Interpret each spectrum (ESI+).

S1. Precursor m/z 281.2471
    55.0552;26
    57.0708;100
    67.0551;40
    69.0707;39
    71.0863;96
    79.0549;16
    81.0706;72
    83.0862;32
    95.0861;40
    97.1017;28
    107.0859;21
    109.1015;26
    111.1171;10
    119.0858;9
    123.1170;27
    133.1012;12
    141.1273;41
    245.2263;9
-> The ion is C18H33O2+. Class: Fatty Acyls. RT = 38.3 min.
Possible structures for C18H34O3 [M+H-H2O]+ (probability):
10-Oxooctadecanoic acid, CCCCCCCCC(=O)CCCCCCCCC(=O)O (30%)
FA 18:1+1O, CCCCCCCCC1OC1CCCCCCCC(=O)O (3%)
other (67%)

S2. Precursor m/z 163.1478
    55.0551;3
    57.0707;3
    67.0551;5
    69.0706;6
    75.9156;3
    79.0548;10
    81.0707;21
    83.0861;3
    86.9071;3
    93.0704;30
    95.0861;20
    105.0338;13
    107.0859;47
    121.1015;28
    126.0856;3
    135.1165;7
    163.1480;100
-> The ion is C12H19+. Possibly formed in the source. RT = 37.1 min

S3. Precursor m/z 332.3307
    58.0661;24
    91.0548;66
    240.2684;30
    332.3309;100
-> [M]+ of C23H42N: Benzyl-dimethyl-tetradecylammonium, CCCCCCCCCCCCCC[N+](C)(C)Cc1ccccc1, or an isomer much like it. Class: Benzene and substituted derivatives. RT = 38.4 min.
Possible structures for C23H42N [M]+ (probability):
Benzyl-dimethyl-tetradecylammonium, CCCCCCCCCCCCCC[N+](C)(C)Cc1ccccc1 (97%)
other (3%)

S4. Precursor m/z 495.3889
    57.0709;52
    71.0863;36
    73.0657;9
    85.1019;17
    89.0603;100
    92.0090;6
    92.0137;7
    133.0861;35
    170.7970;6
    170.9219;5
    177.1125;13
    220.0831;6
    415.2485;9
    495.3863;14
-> C26H55O8+; most likely C26H54O8 as [M+H]+. No structure assigned. Class: Organooxygen compounds. RT = 38.7 min.
Possible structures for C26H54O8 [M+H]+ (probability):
Dodecylheptaglycol, CCCCCCCCCCCCOCCOCCOCCOCCOCCOCCOCCO (50%)
other (50%)

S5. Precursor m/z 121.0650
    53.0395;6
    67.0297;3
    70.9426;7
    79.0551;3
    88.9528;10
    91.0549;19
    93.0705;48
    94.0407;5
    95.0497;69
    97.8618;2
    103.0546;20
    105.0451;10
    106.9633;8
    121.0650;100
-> Assigned ions: 103.0546 C8H7+, 95.0497 C6H7O+, 93.0705 C7H9+, 91.0549 C7H7+. The ion is C8H9O+. RT = 37.5 min

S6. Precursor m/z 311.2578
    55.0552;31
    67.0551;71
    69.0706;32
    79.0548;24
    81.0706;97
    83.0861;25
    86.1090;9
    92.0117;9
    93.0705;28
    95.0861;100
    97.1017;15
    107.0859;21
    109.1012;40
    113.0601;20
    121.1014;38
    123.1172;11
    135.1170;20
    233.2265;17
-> The ion is C19H35O3+. Class: Fatty Acyls. RT = 37.5 min

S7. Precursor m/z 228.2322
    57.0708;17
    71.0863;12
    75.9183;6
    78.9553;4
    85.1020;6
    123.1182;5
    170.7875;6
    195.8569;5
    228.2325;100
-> The ion is C14H30NO+. RT = 38.7 min

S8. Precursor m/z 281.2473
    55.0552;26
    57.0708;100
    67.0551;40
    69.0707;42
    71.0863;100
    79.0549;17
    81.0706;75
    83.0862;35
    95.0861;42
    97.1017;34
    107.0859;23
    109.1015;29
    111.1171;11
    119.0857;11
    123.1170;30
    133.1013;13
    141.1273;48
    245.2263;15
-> Peaks explained: 81.0706 C6H9+, 71.0863 C5H11+, 57.0708 C4H9+. The ion is C18H33O2+. Class: Fatty Acyls. RT = 38.5 min

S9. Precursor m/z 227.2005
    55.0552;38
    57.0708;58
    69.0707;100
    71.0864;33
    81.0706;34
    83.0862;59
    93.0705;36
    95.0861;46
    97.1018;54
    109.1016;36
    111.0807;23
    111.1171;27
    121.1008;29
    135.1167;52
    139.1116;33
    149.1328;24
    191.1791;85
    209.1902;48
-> The ion is C14H27O2+. RT = 37.3 min

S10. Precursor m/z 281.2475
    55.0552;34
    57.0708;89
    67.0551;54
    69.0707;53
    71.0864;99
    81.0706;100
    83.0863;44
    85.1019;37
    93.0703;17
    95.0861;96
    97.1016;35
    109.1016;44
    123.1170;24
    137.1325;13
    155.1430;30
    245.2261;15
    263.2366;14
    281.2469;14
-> Main product ions: 81.0706 C6H9+, 71.0864 C5H11+. The ion is C18H33O2+. Class: Fatty Acyls. RT = 38.6 min.
Possible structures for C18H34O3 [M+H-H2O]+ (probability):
10-Oxooctadecanoic acid, CCCCCCCCC(=O)CCCCCCCCC(=O)O (30%)
FA 18:1+1O, CCCCCCCCC1OC1CCCCCCCC(=O)O (3%)
other (67%)

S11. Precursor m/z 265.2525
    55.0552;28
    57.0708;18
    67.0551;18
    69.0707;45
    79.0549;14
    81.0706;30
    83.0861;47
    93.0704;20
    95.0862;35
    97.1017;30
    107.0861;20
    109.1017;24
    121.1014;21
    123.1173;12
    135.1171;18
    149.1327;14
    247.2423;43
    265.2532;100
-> Fragments: 83.0861 C6H11+, 69.0707 C5H9+. C18H33O+; most likely C18H34O2 as [M+H-H2O]+. No structure assigned. Class: Fatty Acyls. RT = 37.5 min

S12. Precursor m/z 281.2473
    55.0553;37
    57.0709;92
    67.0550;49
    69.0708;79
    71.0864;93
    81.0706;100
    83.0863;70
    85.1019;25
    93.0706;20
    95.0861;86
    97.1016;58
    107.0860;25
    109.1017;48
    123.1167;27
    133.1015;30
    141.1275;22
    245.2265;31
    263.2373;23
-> Fragments: 81.0706 C6H9+, 71.0864 C5H11+. The ion is C18H33O2+. Class: Fatty Acyls. RT = 38.8 min.
Possible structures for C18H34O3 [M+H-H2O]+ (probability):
10-Oxooctadecanoic acid, CCCCCCCCC(=O)CCCCCCCCC(=O)O (30%)
FA 18:1+1O, CCCCCCCCC1OC1CCCCCCCC(=O)O (3%)
other (67%)

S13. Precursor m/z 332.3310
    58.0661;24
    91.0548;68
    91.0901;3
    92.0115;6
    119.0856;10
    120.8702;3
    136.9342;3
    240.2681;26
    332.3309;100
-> Fragment formulas: 119.0856 C9H11+, 91.0548 C7H7+, 58.0661 C3H8N+. [M]+ of C23H42N: Benzyl-dimethyl-tetradecylammonium, CCCCCCCCCCCCCC[N+](C)(C)Cc1ccccc1, or an isomer much like it. Class: Benzene and substituted derivatives. RT = 37.8 min.
Possible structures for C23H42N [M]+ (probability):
Benzyl-dimethyl-tetradecylammonium, CCCCCCCCCCCCCC[N+](C)(C)Cc1ccccc1 (94%)
other (6%)

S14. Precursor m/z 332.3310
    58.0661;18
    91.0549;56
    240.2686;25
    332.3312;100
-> Assigned ions: 240.2686 C16H34N+, 91.0549 C7H7+, 58.0661 C3H8N+. [M]+ of C23H42N: Benzyl-dimethyl-tetradecylammonium, CCCCCCCCCCCCCC[N+](C)(C)Cc1ccccc1, or an isomer much like it. Class: Benzene and substituted derivatives. RT = 38.6 min.
Possible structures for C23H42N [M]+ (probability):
Benzyl-dimethyl-tetradecylammonium, CCCCCCCCCCCCCC[N+](C)(C)Cc1ccccc1 (97%)
other (3%)

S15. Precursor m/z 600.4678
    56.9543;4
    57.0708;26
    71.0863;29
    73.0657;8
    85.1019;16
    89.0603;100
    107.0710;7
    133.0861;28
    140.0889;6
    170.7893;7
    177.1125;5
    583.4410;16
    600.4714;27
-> Main product ions: 133.0861 C6H13O3+, 89.0603 C4H9O2+, 71.0863 C5H11+. Polidocanol, C30H62O10, [M+NH4]+, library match (level 2). SMILES CCCCCCCCCCCCOCCOCCOCCOCCOCCOCCOCCOCCOCCO Branching and double-bond position are not determined by this spectrum. (Organooxygen compounds). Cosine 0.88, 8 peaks. RT = 38.5 min

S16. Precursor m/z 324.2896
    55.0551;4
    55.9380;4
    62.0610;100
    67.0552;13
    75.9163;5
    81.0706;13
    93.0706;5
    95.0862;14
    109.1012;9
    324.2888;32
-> Lipid NAE 18:2 (C20H37NO2, [M+H]+); chains and positions are not fixed. RT = 37.9 min

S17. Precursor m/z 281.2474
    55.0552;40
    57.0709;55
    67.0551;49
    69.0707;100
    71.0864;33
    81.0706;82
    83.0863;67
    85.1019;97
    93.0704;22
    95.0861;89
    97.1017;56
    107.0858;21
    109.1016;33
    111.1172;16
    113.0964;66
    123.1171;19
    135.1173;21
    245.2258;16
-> The ion is C18H33O2+. Class: Fatty Acyls. RT = 37.9 min

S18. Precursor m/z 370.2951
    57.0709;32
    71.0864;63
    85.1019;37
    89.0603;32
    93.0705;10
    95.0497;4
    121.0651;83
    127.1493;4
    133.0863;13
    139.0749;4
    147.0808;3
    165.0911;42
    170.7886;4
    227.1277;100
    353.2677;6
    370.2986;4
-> Fragment formulas: 227.1277 C12H19O4+, 121.0651 C8H9O+. C21H40NO4+; most likely C21H36O4 as [M+NH4]+. No structure assigned. Class: Phenol ethers. RT = 37.5 min.
Possible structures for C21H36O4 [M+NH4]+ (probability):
CCCCCCC(C)(C)c1ccc(OCCOCCOCCO)cc1 (30%)
other (70%)

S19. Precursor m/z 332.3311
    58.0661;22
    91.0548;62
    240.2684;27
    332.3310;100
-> [M]+ of C23H42N: Benzyl-dimethyl-tetradecylammonium, CCCCCCCCCCCCCC[N+](C)(C)Cc1ccccc1, or an isomer much like it. Class: Benzene and substituted derivatives. RT = 38.0 min.
Possible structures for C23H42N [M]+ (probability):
Benzyl-dimethyl-tetradecylammonium, CCCCCCCCCCCCCC[N+](C)(C)Cc1ccccc1 (97%)
other (3%)

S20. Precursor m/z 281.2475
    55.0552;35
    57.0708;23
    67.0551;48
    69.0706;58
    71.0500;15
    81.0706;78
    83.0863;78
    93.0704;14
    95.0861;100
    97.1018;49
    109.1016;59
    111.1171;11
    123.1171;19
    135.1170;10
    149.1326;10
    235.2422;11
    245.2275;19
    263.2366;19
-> Fragment formulas: 109.1016 C8H13+, 97.1018 C7H13+, 95.0861 C7H11+, 83.0863 C6H11+, 81.0706 C6H9+, 69.0706 C5H9+. The ion is C18H33O2+. RT = 37.5 min

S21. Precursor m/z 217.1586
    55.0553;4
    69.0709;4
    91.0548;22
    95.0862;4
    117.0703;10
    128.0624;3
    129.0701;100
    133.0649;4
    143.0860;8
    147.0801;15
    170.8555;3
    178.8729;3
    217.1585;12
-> The ion is C15H21O+. Class: Cinnamaldehydes. RT = 37.9 min

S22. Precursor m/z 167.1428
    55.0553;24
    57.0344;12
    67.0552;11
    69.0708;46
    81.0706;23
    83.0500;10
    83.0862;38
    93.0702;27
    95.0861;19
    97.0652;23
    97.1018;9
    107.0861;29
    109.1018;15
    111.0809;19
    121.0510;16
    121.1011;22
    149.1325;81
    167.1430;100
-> The ion is C11H19O+. RT = 37.1 min

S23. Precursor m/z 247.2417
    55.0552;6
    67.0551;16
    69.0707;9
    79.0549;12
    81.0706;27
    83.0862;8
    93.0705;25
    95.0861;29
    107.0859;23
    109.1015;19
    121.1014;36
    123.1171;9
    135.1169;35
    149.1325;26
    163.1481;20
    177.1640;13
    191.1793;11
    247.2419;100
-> The ion is C18H31+. RT = 37.1 min

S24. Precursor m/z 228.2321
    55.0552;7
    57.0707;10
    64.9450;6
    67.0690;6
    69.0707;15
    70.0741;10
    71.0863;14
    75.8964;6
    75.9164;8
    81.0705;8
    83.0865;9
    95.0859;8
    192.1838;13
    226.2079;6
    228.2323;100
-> The ion is C14H30NO+. RT = 37.2 min

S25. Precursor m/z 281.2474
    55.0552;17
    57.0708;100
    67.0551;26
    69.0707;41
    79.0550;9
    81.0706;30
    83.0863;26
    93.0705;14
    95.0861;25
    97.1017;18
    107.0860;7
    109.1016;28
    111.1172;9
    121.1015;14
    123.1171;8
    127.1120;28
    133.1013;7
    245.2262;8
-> The ion is C18H33O2+. Class: Fatty Acyls. RT = 38.1 min.
Possible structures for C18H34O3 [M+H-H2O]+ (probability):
10-Oxooctadecanoic acid, CCCCCCCCC(=O)CCCCCCCCC(=O)O (30%)
FA 18:1+1O, CCCCCCCCC1OC1CCCCCCCC(=O)O (3%)
other (67%)

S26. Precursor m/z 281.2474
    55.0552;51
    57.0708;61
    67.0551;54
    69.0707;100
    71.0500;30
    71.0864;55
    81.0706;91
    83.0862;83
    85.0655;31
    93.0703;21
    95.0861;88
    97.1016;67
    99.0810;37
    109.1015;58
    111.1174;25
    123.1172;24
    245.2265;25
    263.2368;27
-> The ion is C18H33O2+. Class: Fatty Acyls. RT = 37.7 min

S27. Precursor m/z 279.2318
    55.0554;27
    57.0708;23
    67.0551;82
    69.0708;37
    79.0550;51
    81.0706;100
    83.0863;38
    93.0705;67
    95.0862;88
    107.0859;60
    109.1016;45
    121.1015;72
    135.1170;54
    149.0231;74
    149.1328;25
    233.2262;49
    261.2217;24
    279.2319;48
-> The ion is C18H31O2+. Class: Fatty Acyls. RT = 37.1 min

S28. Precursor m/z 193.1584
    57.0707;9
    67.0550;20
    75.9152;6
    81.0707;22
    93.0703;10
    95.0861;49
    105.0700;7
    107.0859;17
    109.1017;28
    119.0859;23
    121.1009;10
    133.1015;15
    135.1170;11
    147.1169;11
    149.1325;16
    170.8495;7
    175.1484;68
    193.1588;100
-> The ion is C13H21O+. RT = 38.3 min

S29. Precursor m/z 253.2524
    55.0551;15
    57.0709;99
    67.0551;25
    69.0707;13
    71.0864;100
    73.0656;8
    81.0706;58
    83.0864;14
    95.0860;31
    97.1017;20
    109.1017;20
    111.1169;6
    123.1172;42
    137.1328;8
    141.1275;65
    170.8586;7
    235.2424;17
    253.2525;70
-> The ion is C17H33O+. Class: Fatty Acyls. RT = 38.5 min

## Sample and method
MS platform: Q Exactive
Material: sewage sludge
Method: iterative inclusion list acquisition
Title: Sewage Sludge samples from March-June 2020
